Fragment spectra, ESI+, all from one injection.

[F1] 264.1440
>30%: [70.0652 [C4H8N+] 84.0808 [C5H10N+] 86.0964 [C5H12N+] 200.1281 [C10H18NO3+] 228.1230 [C11H18NO4+] 246.1336 [C11H20NO5+]]
5-30%: [67.0544 [C5H7+] 69.0699 [C5H9+] 72.0808 [C4H10N+] 81.0700 [C6H9+] 84.0444 [C4H6NO+] 85.0283 [C4H5O2+] 87.0315 88.0394 [C3H6NO2+] 98.0965 [C6H12N+] 110.0712 114.0547 [C5H8NO2+] 120.0810 [C8H10N+] 126.0549 [C6H8NO2+] 128.1070 [C7H14NO+] 129.1023 130.0867 [C6H12NO2+] 131.0577 164.1069 [C10H14NO+] 182.1175 [C10H16NO2+] 210.1125 [C11H16NO3+] 218.1379 [C10H20NO4+] 264.1430 [C11H22NO6+ precursor]]
Best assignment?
Ion C11H22NO6+, likely [M+H]+ of C11H21NO6; structure open. Class: Carboxylic acids and derivatives. tR 45 s.
Candidates for C11H21NO6 [M+H]+, with the chance of each: CC(C)CC(NCC(=O)C(O)C(O)CO)C(=O)O 0.42 | CC(C)CC(NCC1(O)OCC(O)C1O)C(=O)O (in silico) 0.06 | CCC(C)C(NCC(=O)C(O)C(O)CO)C(=O)O 0.04 | not listed 0.48

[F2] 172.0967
>30%: [55.0545 [C4H7+] 70.0652 [C4H8N+] 72.0808 [C4H10N+] 84.0444 [C4H6NO+] 84.0808 [C5H10N+] 126.0551 [C6H8NO2+] 126.0913 [C7H12NO+] 126.1277 130.9664]
5-30%: [56.0498 [C3H6N+] 68.0495 [C4H6N+] 72.0444 [C3H6NO+] 86.0965 [C5H12N+] 87.0996 89.9398 98.0601 [C5H8NO+] 107.9504 109.9587 116.0707 [C5H10NO2+] 126.0377 127.0503 129.1022 130.0501 [C5H8NO3+] 130.0863 [C6H12NO2+] 148.9771 154.0860 [C8H12NO2+] 155.0450 172.0981 [C8H14NO3+ precursor]]
Identity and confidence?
The ion is C8H14NO3+. tR 49 s.

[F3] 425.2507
>30%: [110.0713 [C5H8N3+] 164.1182 [C9H14N3+] 209.1397 [C10H17N4O+] 237.1345 [C11H17N4O2+]]
5-30%: [70.0651 [C4H8N+] 72.0808 [C4H10N+] 83.0604 [C4H7N2+] 84.0446 [C4H6NO+] 84.0808 [C5H10N+] 86.0964 [C5H12N+] 95.0604 [C5H7N2+] 332.2072 [C17H26N5O2+] 425.2520 [C19H33N6O5+ precursor]]
<5%: [56.0497 60.0446 87.0549 93.0447 [C5H5N2+] 116.0706 120.0806 129.1022 [C6H13N2O+] 130.0864 136.0756 138.0659 192.1125 213.1590 350.2182 [C17H28N5O3+]]
Which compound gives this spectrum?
Ion C19H33N6O5+, likely [M+H]+ of C19H32N6O5; structure open. Class: Polypeptides. tR 53 s.
Candidates for C19H32N6O5 [M+H]+, with the chance of each: CCC(C)C(NC(=O)C(NC(=O)C(N)Cc1cnc[nH]1)C(C)C)C(=O)NCC(=O)O (in silico) 0.12 | CC(C)CC(NC(=O)C(NC(=O)C(N)Cc1cnc[nH]1)C(C)C)C(=O)NCC(=O)O (in silico) 0.07 | not listed 0.81

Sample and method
Source: Mus musculus
Instrument: Q Exactive
Setting: ileum
Time: 12 days post infection
Material: small intestine tissue
Method: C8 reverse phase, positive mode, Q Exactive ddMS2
Distance from anus: 15 cm
Treatment: uninfected control
Health: healthy
Dataset: Mice GIMap Small-Intestine Positive
